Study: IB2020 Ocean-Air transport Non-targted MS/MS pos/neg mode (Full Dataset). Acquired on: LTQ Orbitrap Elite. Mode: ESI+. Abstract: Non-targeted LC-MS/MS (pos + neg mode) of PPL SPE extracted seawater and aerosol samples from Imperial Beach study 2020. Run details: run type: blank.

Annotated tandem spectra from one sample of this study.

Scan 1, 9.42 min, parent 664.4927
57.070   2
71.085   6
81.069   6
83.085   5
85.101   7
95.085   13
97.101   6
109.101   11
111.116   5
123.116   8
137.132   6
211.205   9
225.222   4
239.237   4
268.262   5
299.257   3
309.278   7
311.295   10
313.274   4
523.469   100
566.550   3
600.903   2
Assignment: Lipid: PE 30:0 (C35H70NO8P, [M+H]+).
Assigned peaks: 523.469 = C33H63O4+ | 309.278 = C20H37O2+ | 268.262 = C17H34NO+ | 239.237 = C16H31O+ | 211.205 = C14H27O+ | 137.132 = C10H17+ | 123.116 = C9H15+ | 111.116 = C8H15+ | 109.101 = C8H13+ | 97.101 = C7H13+ | 95.085 = C7H11+ | 85.101 = C6H13+ | 83.085 = C6H11+ | 81.069 = C6H9+ | 71.085 = C5H11+

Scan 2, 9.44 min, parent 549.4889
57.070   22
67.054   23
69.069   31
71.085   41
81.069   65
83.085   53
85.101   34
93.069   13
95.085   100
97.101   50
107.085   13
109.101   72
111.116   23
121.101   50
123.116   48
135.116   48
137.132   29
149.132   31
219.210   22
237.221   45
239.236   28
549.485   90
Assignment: Ion formula C35H65O4+; adduct and structure open. Likely class: Glycerolipids.
Assigned peaks: 549.485 = C35H65O4+ (precursor) | 239.236 = C16H31O+ | 237.221 = C16H29O+ | 219.210 = C16H27+ | 149.132 = C11H17+ | 137.132 = C10H17+ | 135.116 = C10H15+ | 123.116 = C9H15+ | 121.101 = C9H13+ | 111.116 = C8H15+ | 109.101 = C8H13+ | 107.085 = C8H11+ | 97.101 = C7H13+ | 95.085 = C7H11+ | 93.069 = C7H9+ | 85.101 = C6H13+ | 83.085 = C6H11+ | 81.069 = C6H9+ | 71.085 = C5H11+ | 69.069 = C5H9+ | 67.054 = C5H7+ | 57.070 = C4H9+

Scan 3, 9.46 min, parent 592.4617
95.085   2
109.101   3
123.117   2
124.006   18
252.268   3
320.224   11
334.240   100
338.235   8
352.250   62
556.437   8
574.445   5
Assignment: C32H66NO6S+; most likely C32H65NO6S as [M+H]+. No structure assigned. Likely class: Fatty Acyls.
Candidates for C32H65NO6S [M+H]+, with the chance of each: CC(C)CCCCCCCCCCCC(O)C(CS(=O)(=O)O)NC(=O)C(O)CCCCCCCCCCC(C)C (23%) | CCCCCCCCCCCCCCC(O)C(CS(=O)(=O)O)NC(=O)C(O)CCCCCCCCCCCCC (3%) | other (74%)
Assigned peaks: 556.437 = C32H62NO4S+ loss of 2 H2O | 352.250 = C17H38NO4S+ | 338.235 = C16H36NO4S+ | 334.240 = C17H36NO3S+ | 320.224 = C16H34NO3S+ | 124.006 = C2H6NO3S+

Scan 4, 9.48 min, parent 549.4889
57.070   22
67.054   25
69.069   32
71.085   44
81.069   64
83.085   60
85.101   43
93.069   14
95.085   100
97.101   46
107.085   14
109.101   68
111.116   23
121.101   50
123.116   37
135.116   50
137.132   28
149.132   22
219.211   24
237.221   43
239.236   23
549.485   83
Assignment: Ion formula C35H65O4+; adduct and structure open. Likely class: Glycerolipids.
Assigned peaks: 549.485 = C35H65O4+ (precursor) | 239.236 = C16H31O+ | 237.221 = C16H29O+ | 219.211 = C16H27+ | 149.132 = C11H17+ | 137.132 = C10H17+ | 135.116 = C10H15+ | 123.116 = C9H15+ | 121.101 = C9H13+ | 111.116 = C8H15+ | 109.101 = C8H13+ | 107.085 = C8H11+ | 97.101 = C7H13+ | 95.085 = C7H11+ | 93.069 = C7H9+ | 85.101 = C6H13+ | 83.085 = C6H11+ | 81.069 = C6H9+ | 71.085 = C5H11+ | 69.069 = C5H9+ | 67.054 = C5H7+ | 57.070 = C4H9+

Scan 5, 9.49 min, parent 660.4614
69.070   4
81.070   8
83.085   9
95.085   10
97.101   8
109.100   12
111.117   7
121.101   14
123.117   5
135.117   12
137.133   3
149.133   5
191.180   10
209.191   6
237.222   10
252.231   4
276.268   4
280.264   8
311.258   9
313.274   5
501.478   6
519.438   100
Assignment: Fragments are those of a phosphatidylethanolamine. Mass fits PE 30:2, C35H66NO8P, as [M+H]+. Sum composition; the individual chains are not resolved.
Assigned peaks: 519.438 = C33H59O4+ | 276.268 = C19H34N+ | 135.117 = C10H15+ | 123.117 = C9H15+ | 121.101 = C9H13+ | 111.117 = C8H15+ | 109.100 = C8H13+ | 97.101 = C7H13+ | 95.085 = C7H11+ | 83.085 = C6H11+ | 81.070 = C6H9+ | 69.070 = C5H9+

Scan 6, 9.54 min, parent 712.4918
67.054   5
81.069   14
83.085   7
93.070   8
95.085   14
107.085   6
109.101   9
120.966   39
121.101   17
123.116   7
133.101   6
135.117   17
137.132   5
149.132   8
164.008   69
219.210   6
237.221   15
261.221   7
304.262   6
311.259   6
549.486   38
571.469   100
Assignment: Lipid: PE 34:4 (C39H70NO8P, [M+H]+).
Assigned peaks: 571.469 = C37H63O4+ | 549.486 = C35H65O4+ | 304.262 = C20H34NO+ | 261.221 = C18H29O+ | 237.221 = C16H29O+ | 219.210 = C16H27+ | 149.132 = C11H17+ | 137.132 = C10H17+ | 135.117 = C10H15+ | 133.101 = C10H13+ | 123.116 = C9H15+ | 121.101 = C9H13+ | 109.101 = C8H13+ | 107.085 = C8H11+ | 95.085 = C7H11+ | 93.070 = C7H9+ | 83.085 = C6H11+ | 81.069 = C6H9+ | 67.054 = C5H7+

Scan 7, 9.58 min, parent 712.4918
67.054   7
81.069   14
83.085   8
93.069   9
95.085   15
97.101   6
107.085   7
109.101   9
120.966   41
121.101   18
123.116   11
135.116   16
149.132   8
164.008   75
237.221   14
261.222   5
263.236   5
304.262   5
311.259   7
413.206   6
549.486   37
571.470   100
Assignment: Lipid: PE 34:4 (C39H70NO8P, [M+H]+).
Assigned peaks: 571.470 = C37H63O4+ | 549.486 = C35H65O4+ | 413.206 = C21H34O6P+ | 304.262 = C20H34NO+ | 263.236 = C18H31O+ | 237.221 = C16H29O+ | 149.132 = C11H17+ | 135.116 = C10H15+ | 123.116 = C9H15+ | 121.101 = C9H13+ | 109.101 = C8H13+ | 107.085 = C8H11+ | 97.101 = C7H13+ | 95.085 = C7H11+ | 93.069 = C7H9+ | 83.085 = C6H11+ | 81.069 = C6H9+ | 67.054 = C5H7+

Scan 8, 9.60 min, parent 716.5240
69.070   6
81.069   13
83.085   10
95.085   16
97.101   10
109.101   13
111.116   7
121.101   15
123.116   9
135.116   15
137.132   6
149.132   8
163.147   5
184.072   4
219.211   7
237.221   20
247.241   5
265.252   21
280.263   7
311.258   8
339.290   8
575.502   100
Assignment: Fragments are those of a phosphatidylethanolamine. Mass fits PE 34:2, C39H74NO8P, as [M+H]+. Only the total of carbons and double bonds is known.
Assigned peaks: 575.502 = C37H67O4+ | 280.263 = C18H34NO+ | 265.252 = C18H33O+ | 247.241 = C18H31+ | 237.221 = C16H29O+ | 163.147 = C12H19+ | 149.132 = C11H17+ | 137.132 = C10H17+ | 135.116 = C10H15+ | 123.116 = C9H15+ | 121.101 = C9H13+ | 111.116 = C8H15+ | 109.101 = C8H13+ | 97.101 = C7H13+ | 95.085 = C7H11+ | 83.085 = C6H11+ | 81.069 = C6H9+ | 69.070 = C5H9+

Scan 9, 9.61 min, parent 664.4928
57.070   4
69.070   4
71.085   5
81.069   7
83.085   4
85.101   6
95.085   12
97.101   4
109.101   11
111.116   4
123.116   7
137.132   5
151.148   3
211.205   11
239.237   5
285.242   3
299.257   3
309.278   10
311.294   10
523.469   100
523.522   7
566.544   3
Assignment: Lipid: PE 30:0 (C35H70NO8P, [M+H]+).
Assigned peaks: 523.469 = C33H63O4+ | 311.294 = C20H39O2+ | 309.278 = C20H37O2+ | 239.237 = C16H31O+ | 211.205 = C14H27O+ | 137.132 = C10H17+ | 123.116 = C9H15+ | 109.101 = C8H13+ | 97.101 = C7H13+ | 95.085 = C7H11+ | 85.101 = C6H13+ | 83.085 = C6H11+ | 81.069 = C6H9+ | 71.085 = C5H11+ | 57.070 = C4H9+

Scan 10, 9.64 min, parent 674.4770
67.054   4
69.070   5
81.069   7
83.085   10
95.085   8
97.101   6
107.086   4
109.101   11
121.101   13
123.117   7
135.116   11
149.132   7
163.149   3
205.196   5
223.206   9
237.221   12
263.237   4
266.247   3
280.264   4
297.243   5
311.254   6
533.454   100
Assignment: phosphatidylethanolamine; PE 31:2; C36H68NO8P; [M+H]+.
Assigned peaks: 533.454 = C34H61O4+ | 237.221 = C16H29O+ | 223.206 = C15H27O+ | 149.132 = C11H17+ | 135.116 = C10H15+ | 123.117 = C9H15+ | 121.101 = C9H13+ | 109.101 = C8H13+ | 97.101 = C7H13+ | 95.085 = C7H11+ | 83.085 = C6H11+ | 81.069 = C6H9+ | 69.070 = C5H9+ | 67.054 = C5H7+

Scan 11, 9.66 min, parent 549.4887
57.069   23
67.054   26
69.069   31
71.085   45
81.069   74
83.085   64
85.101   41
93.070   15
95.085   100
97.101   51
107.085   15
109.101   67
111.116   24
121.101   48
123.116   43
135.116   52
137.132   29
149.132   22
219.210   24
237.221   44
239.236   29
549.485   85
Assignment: C35H65O4+; most likely C35H66O5 as [M+H-H2O]+. No structure assigned. Likely class: Glycerolipids.
Assigned peaks: 549.485 = C35H65O4+ (precursor) | 239.236 = C16H31O+ | 237.221 = C16H29O+ | 219.210 = C16H27+ | 149.132 = C11H17+ | 137.132 = C10H17+ | 135.116 = C10H15+ | 123.116 = C9H15+ | 121.101 = C9H13+ | 111.116 = C8H15+ | 109.101 = C8H13+ | 107.085 = C8H11+ | 97.101 = C7H13+ | 95.085 = C7H11+ | 93.070 = C7H9+ | 85.101 = C6H13+ | 83.085 = C6H11+ | 81.069 = C6H9+ | 71.085 = C5H11+ | 69.069 = C5H9+ | 67.054 = C5H7+ | 57.069 = C4H9+

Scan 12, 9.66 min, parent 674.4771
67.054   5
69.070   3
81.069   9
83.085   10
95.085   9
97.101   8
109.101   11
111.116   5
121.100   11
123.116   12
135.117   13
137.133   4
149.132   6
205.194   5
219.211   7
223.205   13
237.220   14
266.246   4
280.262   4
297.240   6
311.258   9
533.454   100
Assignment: Fragments are those of a phosphatidylethanolamine. Mass fits PE 31:2, C36H68NO8P, as [M+H]+.
Assigned peaks: 533.454 = C34H61O4+ | 280.262 = C18H34NO+ | 266.246 = C17H32NO+ | 237.220 = C16H29O+ | 223.205 = C15H27O+ | 205.194 = C15H25+ | 149.132 = C11H17+ | 135.117 = C10H15+ | 123.116 = C9H15+ | 121.100 = C9H13+ | 111.116 = C8H15+ | 109.101 = C8H13+ | 97.101 = C7H13+ | 95.085 = C7H11+ | 83.085 = C6H11+ | 81.069 = C6H9+ | 67.054 = C5H7+

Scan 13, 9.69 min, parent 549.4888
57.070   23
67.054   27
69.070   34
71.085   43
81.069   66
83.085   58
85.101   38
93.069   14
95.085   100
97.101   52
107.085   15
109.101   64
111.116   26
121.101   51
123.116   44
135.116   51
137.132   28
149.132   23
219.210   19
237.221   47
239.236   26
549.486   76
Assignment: Ion formula C35H65O4+; adduct and structure open. Likely class: Glycerolipids.
Assigned peaks: 549.486 = C35H65O4+ (precursor) | 239.236 = C16H31O+ | 237.221 = C16H29O+ | 219.210 = C16H27+ | 149.132 = C11H17+ | 137.132 = C10H17+ | 135.116 = C10H15+ | 123.116 = C9H15+ | 121.101 = C9H13+ | 111.116 = C8H15+ | 109.101 = C8H13+ | 107.085 = C8H11+ | 97.101 = C7H13+ | 95.085 = C7H11+ | 93.069 = C7H9+ | 85.101 = C6H13+ | 83.085 = C6H11+ | 81.069 = C6H9+ | 71.085 = C5H11+ | 69.070 = C5H9+ | 67.054 = C5H7+ | 57.070 = C4H9+

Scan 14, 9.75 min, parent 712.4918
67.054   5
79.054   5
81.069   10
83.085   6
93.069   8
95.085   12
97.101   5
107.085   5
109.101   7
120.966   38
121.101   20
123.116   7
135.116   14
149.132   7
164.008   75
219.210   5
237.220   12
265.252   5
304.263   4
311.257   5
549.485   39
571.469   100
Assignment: PE 34:4, C39H70NO8P, [M+H]+; phosphatidylethanolamine by its class-specific fragments.
Assigned peaks: 571.469 = C37H63O4+ | 549.485 = C35H65O4+ | 311.257 = C19H35O3+ | 304.263 = C20H34NO+ | 265.252 = C18H33O+ | 237.220 = C16H29O+ | 219.210 = C16H27+ | 149.132 = C11H17+ | 135.116 = C10H15+ | 123.116 = C9H15+ | 121.101 = C9H13+ | 109.101 = C8H13+ | 107.085 = C8H11+ | 97.101 = C7H13+ | 95.085 = C7H11+ | 93.069 = C7H9+ | 83.085 = C6H11+ | 81.069 = C6H9+ | 79.054 = C6H7+ | 67.054 = C5H7+

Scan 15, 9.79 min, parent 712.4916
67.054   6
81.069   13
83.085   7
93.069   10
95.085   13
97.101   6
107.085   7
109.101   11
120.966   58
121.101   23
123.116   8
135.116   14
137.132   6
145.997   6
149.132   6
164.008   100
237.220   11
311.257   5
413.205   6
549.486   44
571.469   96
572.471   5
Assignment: [M+H]+ of PE 34:4, C39H70NO8P (rule-based lipid annotation).
Assigned peaks: 571.469 = C37H63O4+ | 549.486 = C35H65O4+ | 311.257 = C19H35O3+ | 237.220 = C16H29O+ | 149.132 = C11H17+ | 137.132 = C10H17+ | 135.116 = C10H15+ | 123.116 = C9H15+ | 121.101 = C9H13+ | 109.101 = C8H13+ | 107.085 = C8H11+ | 97.101 = C7H13+ | 95.085 = C7H11+ | 93.069 = C7H9+ | 83.085 = C6H11+ | 81.069 = C6H9+ | 67.054 = C5H7+

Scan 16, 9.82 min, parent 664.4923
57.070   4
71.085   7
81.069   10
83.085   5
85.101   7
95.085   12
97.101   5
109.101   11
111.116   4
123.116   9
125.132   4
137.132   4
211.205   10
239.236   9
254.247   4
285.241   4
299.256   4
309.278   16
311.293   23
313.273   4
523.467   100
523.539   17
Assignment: Fragments are those of a phosphatidylethanolamine. Mass fits PE 30:0, C35H70NO8P, as [M+H]+.
Assigned peaks: 313.273 = C19H37O3+ | 311.293 = C20H39O2+ | 309.278 = C20H37O2+ | 299.256 = C18H35O3+ | 285.241 = C17H33O3+ | 239.236 = C16H31O+ | 211.205 = C14H27O+ | 123.116 = C9H15+ | 111.116 = C8H15+ | 109.101 = C8H13+ | 97.101 = C7H13+ | 95.085 = C7H11+ | 85.101 = C6H13+ | 83.085 = C6H11+ | 81.069 = C6H9+ | 71.085 = C5H11+ | 57.070 = C4H9+

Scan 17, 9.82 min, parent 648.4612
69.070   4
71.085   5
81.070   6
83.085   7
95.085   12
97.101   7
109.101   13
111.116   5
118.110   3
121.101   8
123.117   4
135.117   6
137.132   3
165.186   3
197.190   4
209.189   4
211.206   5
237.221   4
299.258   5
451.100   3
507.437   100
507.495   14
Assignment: phosphatidylethanolamine; PE 29:1; C34H66NO8P; [M+H]+.
Assigned peaks: 507.437 = C32H59O4+ | 211.206 = C14H27O+ | 209.189 = C14H25O+ | 135.117 = C10H15+ | 121.101 = C9H13+ | 111.116 = C8H15+ | 109.101 = C8H13+ | 97.101 = C7H13+ | 95.085 = C7H11+ | 83.085 = C6H11+ | 81.070 = C6H9+ | 71.085 = C5H11+

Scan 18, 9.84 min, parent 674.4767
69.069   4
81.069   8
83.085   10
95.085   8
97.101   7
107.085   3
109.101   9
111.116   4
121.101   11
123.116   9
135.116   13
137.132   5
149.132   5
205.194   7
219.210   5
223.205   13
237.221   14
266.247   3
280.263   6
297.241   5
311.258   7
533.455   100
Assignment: PE 31:2, C36H68NO8P, [M+H]+; phosphatidylethanolamine by its class-specific fragments.
Assigned peaks: 533.455 = C34H61O4+ | 311.258 = C19H35O3+ | 297.241 = C18H33O3+ | 280.263 = C18H34NO+ | 237.221 = C16H29O+ | 223.205 = C15H27O+ | 219.210 = C16H27+ | 205.194 = C15H25+ | 149.132 = C11H17+ | 137.132 = C10H17+ | 135.116 = C10H15+ | 123.116 = C9H15+ | 121.101 = C9H13+ | 109.101 = C8H13+ | 97.101 = C7H13+ | 95.085 = C7H11+ | 83.085 = C6H11+ | 81.069 = C6H9+

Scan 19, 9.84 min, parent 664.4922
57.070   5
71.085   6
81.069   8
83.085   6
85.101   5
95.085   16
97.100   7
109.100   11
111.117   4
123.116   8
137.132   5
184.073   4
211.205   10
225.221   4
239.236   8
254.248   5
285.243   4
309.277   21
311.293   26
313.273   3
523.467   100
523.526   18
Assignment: Fragments are those of a phosphatidylethanolamine. Mass fits PE 30:0, C35H70NO8P, as [M+H]+.
Assigned peaks: 311.293 = C20H39O2+ | 309.277 = C20H37O2+ | 239.236 = C16H31O+ | 211.205 = C14H27O+ | 137.132 = C10H17+ | 123.116 = C9H15+ | 109.100 = C8H13+ | 97.100 = C7H13+ | 95.085 = C7H11+ | 85.101 = C6H13+ | 83.085 = C6H11+ | 81.069 = C6H9+ | 71.085 = C5H11+ | 57.070 = C4H9+

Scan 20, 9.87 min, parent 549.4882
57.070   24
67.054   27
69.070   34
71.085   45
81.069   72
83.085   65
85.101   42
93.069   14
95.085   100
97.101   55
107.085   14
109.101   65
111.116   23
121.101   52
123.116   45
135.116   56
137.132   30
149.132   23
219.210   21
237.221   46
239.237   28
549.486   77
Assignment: C35H65O4+; most likely C35H66O5 as [M+H-H2O]+. No structure assigned. Likely class: Glycerolipids.
Assigned peaks: 549.486 = C35H65O4+ (precursor) | 239.237 = C16H31O+ | 237.221 = C16H29O+ | 219.210 = C16H27+ | 149.132 = C11H17+ | 137.132 = C10H17+ | 135.116 = C10H15+ | 123.116 = C9H15+ | 121.101 = C9H13+ | 111.116 = C8H15+ | 109.101 = C8H13+ | 107.085 = C8H11+ | 97.101 = C7H13+ | 95.085 = C7H11+ | 93.069 = C7H9+ | 85.101 = C6H13+ | 83.085 = C6H11+ | 81.069 = C6H9+ | 71.085 = C5H11+ | 69.070 = C5H9+ | 67.054 = C5H7+ | 57.070 = C4H9+

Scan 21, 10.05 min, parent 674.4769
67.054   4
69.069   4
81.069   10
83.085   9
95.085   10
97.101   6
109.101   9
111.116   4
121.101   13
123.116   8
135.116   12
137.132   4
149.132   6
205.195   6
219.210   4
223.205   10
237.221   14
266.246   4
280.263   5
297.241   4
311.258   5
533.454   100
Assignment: Lipid: PE 31:2 (C36H68NO8P, [M+H]+). Only the total of carbons and double bonds is known.
Assigned peaks: 533.454 = C34H61O4+ | 311.258 = C19H35O3+ | 280.263 = C18H34NO+ | 237.221 = C16H29O+ | 223.205 = C15H27O+ | 219.210 = C16H27+ | 205.195 = C15H25+ | 149.132 = C11H17+ | 135.116 = C10H15+ | 123.116 = C9H15+ | 121.101 = C9H13+ | 111.116 = C8H15+ | 109.101 = C8H13+ | 97.101 = C7H13+ | 95.085 = C7H11+ | 83.085 = C6H11+ | 81.069 = C6H9+

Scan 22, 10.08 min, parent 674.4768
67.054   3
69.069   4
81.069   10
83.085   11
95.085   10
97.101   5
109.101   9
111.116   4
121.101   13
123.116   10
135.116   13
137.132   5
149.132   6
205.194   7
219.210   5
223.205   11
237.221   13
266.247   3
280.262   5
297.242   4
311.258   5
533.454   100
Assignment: PE 31:2, C36H68NO8P, [M+H]+; phosphatidylethanolamine by its class-specific fragments.
Assigned peaks: 533.454 = C34H61O4+ | 311.258 = C19H35O3+ | 297.242 = C18H33O3+ | 280.262 = C18H34NO+ | 237.221 = C16H29O+ | 223.205 = C15H27O+ | 219.210 = C16H27+ | 205.194 = C15H25+ | 149.132 = C11H17+ | 137.132 = C10H17+ | 135.116 = C10H15+ | 123.116 = C9H15+ | 121.101 = C9H13+ | 109.101 = C8H13+ | 97.101 = C7H13+ | 95.085 = C7H11+ | 83.085 = C6H11+ | 81.069 = C6H9+

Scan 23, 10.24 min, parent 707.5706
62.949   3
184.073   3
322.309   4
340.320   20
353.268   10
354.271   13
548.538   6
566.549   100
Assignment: C38H80N2O7P+; most likely C38H79N2O7P as [M+H]+. No structure assigned. Likely class: Organic phosphoric acids and derivatives.
Assigned peaks: 566.549 = C36H72NO3+ | 548.538 = C36H70NO2+ | 353.268 = C21H37O4+ | 340.320 = C21H42NO2+ | 322.309 = C21H40NO+

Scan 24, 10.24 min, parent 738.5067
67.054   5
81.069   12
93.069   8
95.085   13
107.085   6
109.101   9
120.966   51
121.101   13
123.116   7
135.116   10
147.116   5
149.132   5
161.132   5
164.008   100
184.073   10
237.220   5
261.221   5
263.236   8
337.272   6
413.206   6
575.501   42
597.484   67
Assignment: Ion formula C39H74NNaO8P+; adduct and structure open. Likely class: Glycerophospholipids.
Assigned peaks: 575.501 = C37H67O4+ | 413.206 = C21H34O6P+ | 337.272 = C21H37O3+ | 263.236 = C18H31O+ | 261.221 = C18H29O+ | 237.220 = C16H29O+ | 164.008 = C2H8NNaO4P+ | 161.132 = C12H17+ | 149.132 = C11H17+ | 147.116 = C11H15+ | 135.116 = C10H15+ | 123.116 = C9H15+ | 121.101 = C9H13+ | 109.101 = C8H13+ | 107.085 = C8H11+ | 95.085 = C7H11+ | 93.069 = C7H9+ | 81.069 = C6H9+ | 67.054 = C5H7+

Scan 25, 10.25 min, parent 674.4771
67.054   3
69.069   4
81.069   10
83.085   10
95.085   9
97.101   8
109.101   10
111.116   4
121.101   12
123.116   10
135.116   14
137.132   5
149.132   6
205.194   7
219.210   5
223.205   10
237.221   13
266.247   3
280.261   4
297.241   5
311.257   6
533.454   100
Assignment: Fragments are those of a phosphatidylethanolamine. Mass fits PE 31:2, C36H68NO8P, as [M+H]+.
Assigned peaks: 533.454 = C34H61O4+ | 311.257 = C19H35O3+ | 297.241 = C18H33O3+ | 280.261 = C18H34NO+ | 237.221 = C16H29O+ | 223.205 = C15H27O+ | 219.210 = C16H27+ | 205.194 = C15H25+ | 149.132 = C11H17+ | 137.132 = C10H17+ | 135.116 = C10H15+ | 123.116 = C9H15+ | 121.101 = C9H13+ | 109.101 = C8H13+ | 97.101 = C7H13+ | 95.085 = C7H11+ | 83.085 = C6H11+ | 81.069 = C6H9+
